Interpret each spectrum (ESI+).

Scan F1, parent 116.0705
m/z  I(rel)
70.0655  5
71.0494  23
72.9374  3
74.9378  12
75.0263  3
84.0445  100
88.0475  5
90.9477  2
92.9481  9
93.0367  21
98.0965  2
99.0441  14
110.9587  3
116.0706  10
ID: Likely formula C5H9NO2 ([M+H]+, ion C5H10NO2+). Retention time: 0.7 min.
Structure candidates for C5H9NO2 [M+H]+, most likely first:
2-methoxy-3,4-dihydro-2H-pyrrol-5-ol, COC1CCC(O)=N1: 13%
other: 87%
Annotated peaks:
116.0706: C5H10NO2+ precursor
99.0441: C5H7O2+ loss of NH3
84.0445: C4H6NO+ loss of CH4O
71.0494: C4H7O+ loss of CH3NO
70.0655: C4H8N+ loss of CH2O2

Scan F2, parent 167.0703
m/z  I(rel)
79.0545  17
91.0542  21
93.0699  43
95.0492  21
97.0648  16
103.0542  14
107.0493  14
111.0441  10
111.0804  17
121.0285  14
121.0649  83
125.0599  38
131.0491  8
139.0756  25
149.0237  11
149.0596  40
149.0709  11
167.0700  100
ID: Likely formula C9H10O3 ([M+H]+, ion C9H11O3+). Retention time: 0.8 min.
Annotated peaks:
167.0700: C9H11O3+ precursor
149.0596: C9H9O2+ loss of H2O
139.0756: C8H11O2+ loss of CO
131.0491: C9H7O+ loss of 2 H2O
125.0599: C7H9O2+ loss of C2H2O
121.0649: C8H9O+ loss of CH2O2
121.0285: C7H5O2+ loss of C2H6O
111.0804: C7H11O+ loss of C2O2
111.0441: C6H7O2+ loss of C3H4O
107.0493: C7H7O+ loss of C2H4O2
103.0542: C8H7+ loss of CH2O2 + H2O
97.0648: C6H9O+ loss of C3H2O2
95.0492: C6H7O+ loss of C3H4O2
93.0699: C7H9+ loss of C2H2O3
91.0542: C7H7+ loss of C2H4O3
79.0545: C6H7+ loss of C3H4O3

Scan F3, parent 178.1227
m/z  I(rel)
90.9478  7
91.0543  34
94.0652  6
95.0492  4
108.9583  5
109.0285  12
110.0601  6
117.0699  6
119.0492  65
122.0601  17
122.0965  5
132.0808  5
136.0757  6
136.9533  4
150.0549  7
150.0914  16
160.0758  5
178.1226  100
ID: Ion formula C11H16NO+; adduct and structure open. Retention time: 1.0 min.
Annotated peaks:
178.1226: C11H16NO+ precursor
150.0914: C9H12NO+ loss of C2H4
136.0757: C8H10NO+ loss of C3H6
132.0808: C9H10N+ loss of C2H6O
122.0965: C8H12N+ loss of C3H4O
122.0601: C7H8NO+ loss of C4H8
119.0492: C8H7O+ loss of C3H9N
117.0699: C9H9+ loss of C2H7NO
110.0601: C6H8NO+ loss of C5H8
95.0492: C6H7O+ loss of C5H9N
94.0652: C6H8N+ loss of C5H8O
91.0543: C7H7+ loss of C4H9NO

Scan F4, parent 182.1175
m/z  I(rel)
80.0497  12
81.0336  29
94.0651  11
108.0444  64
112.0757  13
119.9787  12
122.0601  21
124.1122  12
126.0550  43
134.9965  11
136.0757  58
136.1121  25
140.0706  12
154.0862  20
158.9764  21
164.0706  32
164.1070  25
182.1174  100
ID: Likely formula C10H15NO2 ([M+H]+, ion C10H16NO2+). Retention time: 0.7 min.
Structure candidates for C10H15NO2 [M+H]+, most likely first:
1-butylpyrraline, CCCCn1c(C=O)ccc1CO: 8%
Phlebopine A, CC(C)Cn1c(C=O)ccc1CO: 4%
other: 88%
Annotated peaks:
182.1174: C10H16NO2+ precursor
164.1070: C10H14NO+ loss of H2O
154.0862: C8H12NO2+ loss of C2H4
140.0706: C7H10NO2+ loss of C3H6
136.1121: C9H14N+ loss of CH2O2
136.0757: C8H10NO+ loss of C2H6O
126.0550: C6H8NO2+ loss of C4H8
124.1122: C8H14N+ loss of C2H2O2
122.0601: C7H8NO+ loss of C3H8O
112.0757: C6H10NO+ loss of C4H6O
108.0444: C6H6NO+ loss of C4H10O
94.0651: C6H8N+ loss of C4H8O2
81.0336: C5H5O+
80.0497: C5H6N+

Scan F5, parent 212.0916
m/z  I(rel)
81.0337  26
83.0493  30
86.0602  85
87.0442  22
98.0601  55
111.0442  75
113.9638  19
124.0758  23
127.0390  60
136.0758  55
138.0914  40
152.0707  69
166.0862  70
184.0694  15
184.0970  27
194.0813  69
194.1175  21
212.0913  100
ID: Ion formula C10H14NO4+; adduct and structure open. Retention time: 1.1 min.
Annotated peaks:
212.0913: C10H14NO4+ precursor
194.0813: C10H12NO3+ loss of H2O
184.0970: C9H14NO3+ loss of CO
166.0862: C9H12NO2+ loss of CH2O2
152.0707: C8H10NO2+ loss of C2H4O2
138.0914: C8H12NO+ loss of C2H2O3
136.0758: C8H10NO+ loss of C2H4O3
127.0390: C6H7O3+ loss of C4H7NO
124.0758: C7H10NO+ loss of C3H4O3
111.0442: C6H7O2+
98.0601: C5H8NO+
87.0442: C4H7O2+
86.0602: C4H8NO+
83.0493: C5H7O+
81.0337: C5H5O+

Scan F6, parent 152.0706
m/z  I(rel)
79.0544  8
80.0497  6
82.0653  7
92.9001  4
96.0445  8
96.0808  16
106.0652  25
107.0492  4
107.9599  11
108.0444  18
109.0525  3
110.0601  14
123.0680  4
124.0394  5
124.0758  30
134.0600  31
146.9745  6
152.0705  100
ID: Ion formula C8H10NO2+; adduct and structure open. Retention time: 0.8 min.
Annotated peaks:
152.0705: C8H10NO2+ precursor
134.0600: C8H8NO+ loss of H2O
124.0758: C7H10NO+ loss of CO
124.0394: C6H6NO2+ loss of C2H4
123.0680: C7H9NO+•
110.0601: C6H8NO+ loss of C2H2O
108.0444: C6H6NO+ loss of C2H4O
107.0492: C7H7O+ loss of CH3NO
106.0652: C7H8N+ loss of CH2O2
96.0808: C6H10N+ loss of C2O2
96.0445: C5H6NO+ loss of C3H4O
82.0653: C5H8N+ loss of C3H2O2
80.0497: C5H6N+ loss of C3H4O2
79.0544: C6H7+ loss of C2H3NO2

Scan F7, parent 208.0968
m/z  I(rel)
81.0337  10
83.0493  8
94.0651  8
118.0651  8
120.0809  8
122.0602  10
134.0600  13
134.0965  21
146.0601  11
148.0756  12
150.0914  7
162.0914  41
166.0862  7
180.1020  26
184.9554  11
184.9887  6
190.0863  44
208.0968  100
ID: Ion formula C11H14NO3+; adduct and structure open. Retention time: 0.8 min.
Annotated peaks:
208.0968: C11H14NO3+ precursor
190.0863: C11H12NO2+ loss of H2O
180.1020: C10H14NO2+ loss of CO
166.0862: C9H12NO2+ loss of C2H2O
162.0914: C10H12NO+ loss of CH2O2
150.0914: C9H12NO+ loss of C2H2O2
148.0756: C9H10NO+ loss of C2H4O2
146.0601: C9H8NO+ loss of C2H6O2
134.0965: C9H12N+ loss of C2H2O3
134.0600: C8H8NO+ loss of C3H6O2
122.0602: C7H8NO+ loss of C4H6O2
120.0809: C8H10N+ loss of C3H4O3
118.0651: C8H8N+ loss of C3H6O3
94.0651: C6H8N+
83.0493: C5H7O+
81.0337: C5H5O+

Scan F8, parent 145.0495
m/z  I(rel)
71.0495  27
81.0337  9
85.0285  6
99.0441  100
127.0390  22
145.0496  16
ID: Ion formula C6H9O4+; adduct and structure open. Retention time: 1.0 min.
Annotated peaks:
145.0496: C6H9O4+ precursor
127.0390: C6H7O3+ loss of H2O
99.0441: C5H7O2+ loss of CH2O2
85.0285: C4H5O2+ loss of C2H4O2
81.0337: C5H5O+ loss of CH2O2 + H2O
71.0495: C4H7O+ loss of C2H2O3

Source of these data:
Acquired on: Q Exactive
Study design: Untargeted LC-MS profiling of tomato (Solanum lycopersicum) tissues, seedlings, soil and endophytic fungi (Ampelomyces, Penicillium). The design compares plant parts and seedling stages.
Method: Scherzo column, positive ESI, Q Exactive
Run type: blank
Data set: Tomato Endophyte Positive Mode
Repository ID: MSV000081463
